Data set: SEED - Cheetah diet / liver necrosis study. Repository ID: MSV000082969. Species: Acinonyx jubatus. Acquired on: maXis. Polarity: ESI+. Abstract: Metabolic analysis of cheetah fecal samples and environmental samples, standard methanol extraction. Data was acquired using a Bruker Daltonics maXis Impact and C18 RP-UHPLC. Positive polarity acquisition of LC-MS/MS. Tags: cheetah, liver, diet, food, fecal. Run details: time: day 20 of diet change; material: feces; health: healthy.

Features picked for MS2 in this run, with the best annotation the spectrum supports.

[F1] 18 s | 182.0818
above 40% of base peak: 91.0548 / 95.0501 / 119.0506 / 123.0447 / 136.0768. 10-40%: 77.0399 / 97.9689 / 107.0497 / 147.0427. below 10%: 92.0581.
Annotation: [M+H]+, C9H11NO3, NC(Cc1ccc(O)cc1)C(=O)O, Tyrosine [level 2].
Peak formulas, by exact mass: 91.0548: C7H7+ benzyl/tropylium; 95.0501: C6H7O+ (piece *c1ccc(O)cc1); 107.0497: C7H7O+ hydroxybenzyl; 123.0447: C7H7O2+ (C2H5NO lost); 136.0768: C8H10NO+ tyrosine immonium

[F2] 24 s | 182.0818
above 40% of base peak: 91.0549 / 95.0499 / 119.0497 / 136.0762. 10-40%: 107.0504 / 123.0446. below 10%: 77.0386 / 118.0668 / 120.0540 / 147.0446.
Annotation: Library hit: Tyrosine; C9H11NO3; [M+H]+; NC(Cc1ccc(O)cc1)C(=O)O.
Peak formulas, by exact mass: 77.0386: C6H5+ phenyl; 91.0549: C7H7+ benzyl/tropylium; 95.0499: C6H7O+ (piece *c1ccc(O)cc1); 107.0504: C7H7O+ hydroxybenzyl; 119.0497: C8H7O+ (CH5NO2 lost); 123.0446: C7H7O2+ (C2H5NO lost); 136.0762: C8H10NO+ tyrosine immonium; 147.0446: C9H7O2+ (H2O + NH3 lost)

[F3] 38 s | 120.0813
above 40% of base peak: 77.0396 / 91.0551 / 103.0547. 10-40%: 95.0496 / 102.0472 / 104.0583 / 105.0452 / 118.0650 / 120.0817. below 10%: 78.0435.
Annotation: Composition C8H10N+; not identified further. (p = 1.00).
Peak formulas, by exact mass: 77.0396: C6H5+ (C2H5N lost); 91.0551: C7H7+ (CH3N lost); 102.0472: C8H6+•; 103.0547: C8H7+ (NH3 lost); 120.0817: C8H10N+ precursor

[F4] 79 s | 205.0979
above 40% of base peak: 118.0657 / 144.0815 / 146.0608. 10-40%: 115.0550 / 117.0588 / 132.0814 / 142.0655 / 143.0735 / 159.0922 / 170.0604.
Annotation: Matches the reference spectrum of Tryptophan. Formula C11H12N2O2, ion [M+H]+, structure NC(Cc1c[nH]c2ccccc12)C(=O)O.
Peak formulas, by exact mass: 115.0550: C9H7+ (C2H6N2O2 lost); 118.0657: C8H8N+ (piece *c1c[nH]c2ccccc12); 132.0814: C9H10N+ (piece *Cc1c[nH]c2ccccc12); 142.0655: C10H8N+ (CH5NO2 lost); 143.0735: C10H9N+•; 144.0815: C10H10N+ (CH3NO2 lost); 146.0608: C9H8NO+ (C2H5NO lost); 159.0922: C10H11N2+ tryptophan immonium; 170.0604: C11H8NO+ (H2O + NH3 lost)

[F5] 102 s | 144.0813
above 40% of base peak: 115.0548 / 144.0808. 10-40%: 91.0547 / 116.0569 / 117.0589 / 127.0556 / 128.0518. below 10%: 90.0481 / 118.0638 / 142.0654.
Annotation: Composition C10H10N+; not identified further. Class: Indoles and derivatives. (p = 1.00).
Peak formulas, by exact mass: 91.0547: C7H7+ (C3H3N lost); 115.0548: C9H7+ (CH3N lost); 127.0556: C10H7+ (NH3 lost); 144.0808: C10H10N+ precursor

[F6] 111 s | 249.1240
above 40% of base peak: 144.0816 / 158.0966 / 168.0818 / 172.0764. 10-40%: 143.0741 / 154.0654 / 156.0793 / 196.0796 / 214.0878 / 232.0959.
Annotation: C13H17N2O3+; most likely C13H16N2O3 as [M+H]+. No structure assigned. (p = 0.81).
Candidates for C13H16N2O3 [M+H]+, with the chance of each: 2-amino-3-[2-(2-hydroxyethyl)-1H-indol-3-yl]propanoic acid, NC(Cc1c(CCO)[nH]c2ccccc12)C(=O)O: 26%; NC(CC12COCC1Nc1ccccc12)C(=O)O: 6%; NC(CC12CCOC1Nc1ccccc12)C(=O)O: 4%; NC(CC12OCCC1Nc1ccccc12)C(=O)O: 4%; not listed: 60%
Peak formulas, by exact mass: 143.0741: C10H9N+•; 144.0816: C10H10N+; 154.0654: C11H8N+ (C2H9NO3 lost); 158.0966: C11H12N+ (C2H5NO3 lost); 168.0818: C12H10N+ (CH7NO3 lost); 172.0764: C11H10NO+ (C2H7NO2 lost); 214.0878: C13H12NO2+ (H2O + NH3 lost)

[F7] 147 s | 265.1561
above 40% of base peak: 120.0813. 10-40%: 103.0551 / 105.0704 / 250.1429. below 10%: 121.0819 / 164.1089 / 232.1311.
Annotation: C14H21N2O3+; most likely C14H20N2O3 as [M+H]+. No structure assigned. (p = 0.96).
Candidates for C14H20N2O3 [M+H]+, with the chance of each: Phenylalanylvaline, CC(C)C(NC(=O)C(N)Cc1ccccc1)C(=O)O: 6%; CC(C)C(NC(=O)CNCc1ccccc1)C(=O)O: 4%; not listed: 90%
Peak formulas, by exact mass: 103.0551: C8H7+; 105.0704: C8H9+; 120.0813: C8H10N+

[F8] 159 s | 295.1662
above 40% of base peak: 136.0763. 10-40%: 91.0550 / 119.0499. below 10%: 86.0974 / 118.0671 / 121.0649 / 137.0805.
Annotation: [M+H]+ of C15H22N2O4: H-Tyr-Leu-OH, CC(C)CC(NC(=O)C(N)Cc1ccc(O)cc1)C(=O)O, or an isomer much like it. Class: Carboxylic acids and derivatives. (p = 0.95).
Candidates for C15H22N2O4 [M+H]+, with the chance of each: H-Tyr-Leu-OH, CC(C)CC(NC(=O)C(N)Cc1ccc(O)cc1)C(=O)O: 41%; H-Tyr-Ile-OH, CCC(C)C(NC(=O)C(N)Cc1ccc(O)cc1)C(=O)O: 9%; not listed: 50%
Peak formulas, by exact mass: 91.0550: C7H7+; 119.0499: C8H7O+; 136.0763: C8H10NO+

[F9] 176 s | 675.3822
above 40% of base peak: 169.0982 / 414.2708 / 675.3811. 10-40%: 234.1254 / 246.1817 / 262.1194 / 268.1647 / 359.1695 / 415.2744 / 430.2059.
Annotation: C32H51N8O8+; most likely C32H50N8O8 as [M+H]+. No structure assigned. (p = 0.97).
Candidates for C32H50N8O8 [M+H]+, with the chance of each: CC(NC(=O)C1CCCN1C(=O)C(Cc1ccccc1)NC(=O)C(N)CC(N)=O)C(=O)NC(C(=O)NC(CCCCN)C(=O)O)C(C)C (in silico): 22%; not listed: 78%
Peak formulas, by exact mass: 169.0982: C8H13N2O2+; 234.1254: C12H16N3O2+; 246.1817: C11H24N3O3+; 262.1194: C13H16N3O3+; 430.2059: C16H28N7O7+; 675.3811: C32H51N8O8+ precursor

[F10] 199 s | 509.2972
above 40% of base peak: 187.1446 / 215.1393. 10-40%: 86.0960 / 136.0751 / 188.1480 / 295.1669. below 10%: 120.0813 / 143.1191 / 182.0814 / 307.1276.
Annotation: C25H41N4O7+; most likely C25H40N4O7 as [M+H]+. No structure assigned. Class: Polypeptides. (p = 0.95).
Candidates for C25H40N4O7 [M+H]+, with the chance of each: CCC(C)C(NC(=O)C(N)C(C)O)C(=O)NC(CC(C)C)C(=O)NC(Cc1ccc(O)cc1)C(=O)O (in silico): 7%; CC(C)CC(NC(=O)C(CC(C)C)NC(=O)C(N)C(C)O)C(=O)NC(Cc1ccc(O)cc1)C(=O)O (in silico): 4%; not listed: 89%
Peak formulas, by exact mass: 86.0960: C5H12N+; 120.0813: C8H10N+; 136.0751: C6H8N4+•; 143.1191: C7H15N2O+; 182.0814: C9H12NO3+; 187.1446: C9H19N2O2+; 215.1393: C10H19N2O3+; 295.1669: C15H23N2O4+; 307.1276: C10H19N4O7+

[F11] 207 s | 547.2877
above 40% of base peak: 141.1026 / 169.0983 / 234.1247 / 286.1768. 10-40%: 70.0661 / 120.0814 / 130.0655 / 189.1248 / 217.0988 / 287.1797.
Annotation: C26H39N6O7+; most likely C26H38N6O7 as [M+H]+. No structure assigned. Class: Polypeptides. (p = 0.99).
Candidates for C26H38N6O7 [M+H]+, with the chance of each: CC(NC(=O)C1CCCN1C(=O)C(Cc1ccccc1)NC(=O)C(N)CC(N)=O)C(=O)NC(C(=O)O)C(C)C (in silico): 23%; not listed: 77%
Peak formulas, by exact mass: 70.0661: C4H8N+; 120.0814: C8H10N+; 130.0655: C9H8N+; 141.1026: C7H13N2O+; 169.0983: C8H13N2O2+; 189.1248: C8H17N2O3+; 217.0988: C12H13N2O2+; 234.1247: C12H16N3O2+; 286.1768: C13H24N3O4+

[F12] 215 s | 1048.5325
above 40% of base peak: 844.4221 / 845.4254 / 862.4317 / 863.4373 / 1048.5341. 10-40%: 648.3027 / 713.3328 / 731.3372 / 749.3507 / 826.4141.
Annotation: No annotation.

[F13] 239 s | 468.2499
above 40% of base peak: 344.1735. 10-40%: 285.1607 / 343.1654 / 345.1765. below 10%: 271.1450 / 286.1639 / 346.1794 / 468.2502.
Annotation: Composition C26H34N3O5+; not identified further. May be an in-source fragment. (p = 0.93).
Peak formulas, by exact mass: 285.1607: C17H21N2O2+; 343.1654: C19H23N2O4+; 344.1735: C19H24N2O4+•; 468.2502: C26H34N3O5+ precursor

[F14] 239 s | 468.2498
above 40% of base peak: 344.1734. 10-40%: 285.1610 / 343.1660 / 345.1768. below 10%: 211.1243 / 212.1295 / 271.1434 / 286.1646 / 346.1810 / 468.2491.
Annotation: Composition C26H34N3O5+; not identified further. May be an in-source fragment. (p = 0.93).
Peak formulas, by exact mass: 271.1434: C16H19N2O2+; 285.1610: C17H21N2O2+; 343.1660: C19H23N2O4+; 344.1734: C19H24N2O4+•; 468.2491: C26H34N3O5+ precursor

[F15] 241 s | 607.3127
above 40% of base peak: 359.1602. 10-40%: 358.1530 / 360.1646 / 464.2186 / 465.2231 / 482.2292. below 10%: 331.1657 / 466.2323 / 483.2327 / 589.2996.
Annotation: C33H43N4O7+; most likely C33H42N4O7 as [M+H]+. No structure assigned. Class: Tetrapyrroles and derivatives. (p = 0.93).
Peak formulas, by exact mass: 331.1657: C18H23N2O4+; 358.1530: C19H22N2O5+•; 359.1602: C19H23N2O5+; 464.2186: C26H30N3O5+; 466.2323: C26H32N3O5+; 482.2292: C26H32N3O6+

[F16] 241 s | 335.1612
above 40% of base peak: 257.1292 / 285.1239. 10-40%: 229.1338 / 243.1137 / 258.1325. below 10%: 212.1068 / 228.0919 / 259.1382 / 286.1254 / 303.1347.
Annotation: C17H23N2O5+; most likely C17H22N2O5 as [M+H]+. No structure assigned. (p = 0.95).
Peak formulas, by exact mass: 212.1068: C14H14NO+; 229.1338: C14H17N2O+; 243.1137: C14H15N2O2+ (C3H8O3 lost); 257.1292: C15H17N2O2+ (C2H6O3 lost); 285.1239: C16H17N2O3+ (CH6O2 lost); 303.1347: C16H19N2O4+ (CH4O lost)

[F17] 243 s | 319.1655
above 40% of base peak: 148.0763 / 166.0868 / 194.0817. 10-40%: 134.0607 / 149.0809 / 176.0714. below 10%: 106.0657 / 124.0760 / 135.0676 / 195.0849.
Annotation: C17H23N2O4+; most likely C17H22N2O4 as [M+H]+. No structure assigned. (p = 0.88).
Peak formulas, by exact mass: 106.0657: C7H8N+; 124.0760: C7H10NO+; 134.0607: C8H8NO+; 148.0763: C9H10NO+; 166.0868: C9H12NO2+; 176.0714: C10H10NO2+; 194.0817: C10H12NO3+

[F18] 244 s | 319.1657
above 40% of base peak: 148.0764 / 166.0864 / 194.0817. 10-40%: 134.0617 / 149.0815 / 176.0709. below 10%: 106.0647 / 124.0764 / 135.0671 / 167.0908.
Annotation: C17H23N2O4+; most likely C17H22N2O4 as [M+H]+. No structure assigned. (p = 0.87).
Peak formulas, by exact mass: 106.0647: C7H8N+; 124.0764: C7H10NO+; 148.0764: C9H10NO+; 166.0864: C9H12NO2+; 176.0709: C10H10NO2+; 194.0817: C10H12NO3+

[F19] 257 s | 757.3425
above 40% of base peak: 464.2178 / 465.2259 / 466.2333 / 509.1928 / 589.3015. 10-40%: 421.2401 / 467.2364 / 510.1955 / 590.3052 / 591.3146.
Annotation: Ion C34H54N4O13P+; neutral C34H53N4O13P, RDBE 11; structure open.
Peak formulas, by exact mass: 464.2178: C19H35N3O8P+

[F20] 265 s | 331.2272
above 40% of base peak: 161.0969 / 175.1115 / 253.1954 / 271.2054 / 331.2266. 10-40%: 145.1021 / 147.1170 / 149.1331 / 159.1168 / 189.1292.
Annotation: Composition C21H31O3+; not identified further. (p = 1.00).
Peak formulas, by exact mass: 145.1021: C11H13+; 147.1170: C11H15+; 149.1331: C11H17+; 159.1168: C12H15+; 161.0969: C11H13O+; 175.1115: C12H15O+; 189.1292: C13H17O+; 253.1954: C19H25+ (C2H6O3 lost); 271.2054: C19H27O+ (C2H4O2 lost); 331.2266: C21H31O3+ precursor

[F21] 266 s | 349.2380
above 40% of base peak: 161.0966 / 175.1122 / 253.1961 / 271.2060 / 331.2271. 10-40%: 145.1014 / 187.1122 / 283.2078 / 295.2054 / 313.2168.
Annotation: Composition C21H33O4+; not identified further. Class: Steroids and steroid derivatives. (p = 1.00).
Peak formulas, by exact mass: 145.1014: C11H13+; 161.0966: C11H13O+; 175.1122: C12H15O+; 187.1122: C13H15O+; 253.1961: C19H25+ (C2H8O4 lost); 271.2060: C19H27O+ (C2H6O3 lost); 283.2078: C20H27O+ (CH6O3 lost); 295.2054: C21H27O+ (3 H2O lost); 313.2168: C21H29O2+ (2 H2O lost); 331.2271: C21H31O3+ (H2O lost)

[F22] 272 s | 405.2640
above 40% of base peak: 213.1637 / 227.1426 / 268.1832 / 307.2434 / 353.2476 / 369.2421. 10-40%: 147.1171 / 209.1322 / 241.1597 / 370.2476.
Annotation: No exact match. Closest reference: 3alpha,6beta,7beta,12alpha-Tetrahydroxy-5beta-cholan-24-oic Acid, CC(CCC(=O)O)C1CCC2C3C(O)C(O)C4CC(O)CCC4(C)C3CC(O)C12C ([M+H-2H2O]+ 389.2686), shifted by +15.9949 (+O). 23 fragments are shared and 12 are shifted. That gives C24H37O5+. Treat the relationship as a lead only.
Peak formulas, by exact mass: 147.1171: C11H15+; 209.1322: C16H17+; 213.1637: C16H21+; 227.1426: C16H19O+; 241.1597: C17H21O+; 268.1832: C19H24O+•; 307.2434: C23H31+ (CH6O5 lost); 369.2421: C24H33O3+ (2 H2O lost)

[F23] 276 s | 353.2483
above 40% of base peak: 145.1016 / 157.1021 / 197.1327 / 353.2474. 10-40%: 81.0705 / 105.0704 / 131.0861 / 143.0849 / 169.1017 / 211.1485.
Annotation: Composition C24H33O2+; not identified further. Class: Steroids and steroid derivatives. (p = 1.00) May be an in-source fragment of F22.
Peak formulas, by exact mass: 81.0705: C6H9+; 105.0704: C8H9+; 131.0861: C10H11+; 145.1016: C11H13+; 157.1021: C12H13+; 169.1017: C13H13+; 197.1327: C15H17+; 211.1485: C16H19+; 353.2474: C24H33O2+ precursor

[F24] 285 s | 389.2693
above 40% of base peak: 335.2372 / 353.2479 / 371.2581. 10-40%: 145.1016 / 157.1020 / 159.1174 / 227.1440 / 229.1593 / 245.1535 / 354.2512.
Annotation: Neutral formula C24H40O6 ([M+H-2H2O]+); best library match 3alpha,6beta,7beta,12alpha-Tetrahydroxy-5beta-cholan-24-oic Acid, SMILES C(C)(CCC(=O)O)C1CCC2C3C(O)C(O)C4CC(O)CCC4(C)C3CC(O)C12C. The spectrum does not separate it from 2b-Hydroxycholate (CC(CCC(=O)O)C1CCC2C3C(O)CC4CC(O)C(O)CC4(C)C3CC(O)C12C). Compound class: Steroids and steroid derivatives.
Peak formulas, by exact mass: 145.1016: C11H13+; 157.1020: C12H13+; 159.1174: C12H15+; 227.1440: C16H19O+; 229.1593: C16H21O+; 245.1535: C16H21O2+; 335.2372: C24H31O+ (3 H2O lost); 353.2479: C24H33O2+ (2 H2O lost); 371.2581: C24H35O3+ (H2O lost)

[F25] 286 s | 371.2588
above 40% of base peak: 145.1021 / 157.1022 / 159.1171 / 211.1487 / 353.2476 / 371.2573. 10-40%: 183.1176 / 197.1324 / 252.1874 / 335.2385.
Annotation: Composition C24H35O3+; not identified further. Class: Steroids and steroid derivatives. (p = 1.00).
Peak formulas, by exact mass: 145.1021: C11H13+; 157.1022: C12H13+; 159.1171: C12H15+; 183.1176: C14H15+; 197.1324: C15H17+; 211.1487: C16H19+; 252.1874: C19H24+•; 335.2385: C24H31O+ (2 H2O lost); 353.2476: C24H33O2+ (H2O lost); 371.2573: C24H35O3+ precursor

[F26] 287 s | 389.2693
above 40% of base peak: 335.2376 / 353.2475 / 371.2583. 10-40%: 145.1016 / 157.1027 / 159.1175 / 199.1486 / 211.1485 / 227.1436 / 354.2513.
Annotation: [M+H-2H2O]+ of 3alpha,6beta,7beta,12alpha-Tetrahydroxy-5beta-cholan-24-oic Acid (C24H40O6); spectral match. C(CC(C)C1CCC2C3C(O)C(O)C4CC(O)CCC4(C)C3CC(O)C12C)C(=O)O.
Peak formulas, by exact mass: 145.1016: C11H13+; 157.1027: C12H13+; 159.1175: C12H15+; 199.1486: C15H19+; 211.1485: C16H19+; 227.1436: C16H19O+; 335.2376: C24H31O+ (3 H2O lost); 353.2475: C24H33O2+ (2 H2O lost); 371.2583: C24H35O3+ (H2O lost)

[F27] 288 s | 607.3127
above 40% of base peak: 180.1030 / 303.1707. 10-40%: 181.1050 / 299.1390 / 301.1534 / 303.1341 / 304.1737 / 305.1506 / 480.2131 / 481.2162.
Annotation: C33H43N4O7+; most likely C33H42N4O7 as [M+H]+. No structure assigned. Class: Tetrapyrroles and derivatives. (p = 0.95).
Peak formulas, by exact mass: 180.1030: C10H14NO2+; 299.1390: C17H19N2O3+; 303.1341: C16H19N2O4+; 303.1707: C17H23N2O3+; 305.1506: C16H21N2O4+; 480.2131: C26H30N3O6+

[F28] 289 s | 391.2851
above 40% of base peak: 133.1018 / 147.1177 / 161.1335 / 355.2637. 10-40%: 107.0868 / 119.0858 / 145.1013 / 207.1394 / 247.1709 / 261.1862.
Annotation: C24H39O4+; most likely C24H38O4 as [M+H]+. No structure assigned. Class: Steroids and steroid derivatives. (p = 0.78).
Candidates, with the chance of each: CC(CCC(=O)O)C1CCC2C3CC(=O)C4CC(O)CCC4(C)C3CCC12C as [M+H]+: 16%; 3beta,7beta-Dihydroxychol-5-en-24-oic Acid, CC(CCC(=O)O)C1CCC2C3C(O)C=C4CC(O)CCC4(C)C3CCC12C as [M+H]+: 6%; Muricholic acid, CC(CCC(=O)O)C1CCC2C3C(O)C(O)C4CC(O)CCC4(C)C3CCC12C as [M+H-H2O]+: 4%; 12alpha-hydroxy-3-oxo-5beta-cholan-24-oate, CC(CCC(=O)O)C1CCC2C3CCC4CC(=O)CCC4(C)C3CC(O)C12C as [M+H]+: 4%; not listed: 70%
Peak formulas, by exact mass: 107.0868: C8H11+; 119.0858: C9H11+; 133.1018: C10H13+; 145.1013: C11H13+; 147.1177: C11H15+; 161.1335: C12H17+; 207.1394: C13H19O2+; 247.1709: C16H23O2+; 261.1862: C17H25O2+; 355.2637: C24H35O2+ (2 H2O lost)

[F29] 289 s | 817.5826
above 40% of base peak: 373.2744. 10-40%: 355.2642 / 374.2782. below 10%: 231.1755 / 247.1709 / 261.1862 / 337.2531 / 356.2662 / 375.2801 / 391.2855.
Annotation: Composition C48H81O10+; not identified further. Class: Steroids and steroid derivatives. (p = 1.00).
Candidates for C24H40O5 [2M+H]+, with the chance of each: cholic acid, CC(CCC(=O)O)C1CCC2C3C(O)CC4CC(O)CCC4(C)C3CC(O)C12C: 30%; not listed: 70%
Peak formulas, by exact mass: 247.1709: C16H23O2+; 261.1862: C17H25O2+; 355.2642: C24H35O2+; 373.2744: C24H37O3+

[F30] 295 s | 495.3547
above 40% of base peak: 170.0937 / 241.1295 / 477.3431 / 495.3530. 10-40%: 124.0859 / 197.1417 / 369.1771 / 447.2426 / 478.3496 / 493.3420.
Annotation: C26H47N4O5+; most likely C26H46N4O5 as [M+H]+. No structure assigned. (p = 0.93).
Candidates for C26H46N4O5 [M+H]+, with the chance of each: CCCCCCCCCCCCCC(O)CC(=O)NCCC(=O)NC(Cc1cncn1C)C(=O)O (in silico): 6%; Cn1cncc1CC(NC(=O)CCNC(=O)CCCCCCCCCCCCCCCO)C(=O)O (in silico): 4%; not listed: 90%
Peak formulas, by exact mass: 170.0937: C7H12N3O2+; 241.1295: C10H17N4O3+; 477.3431: C26H45N4O4+ (H2O lost); 495.3530: C26H47N4O5+ precursor
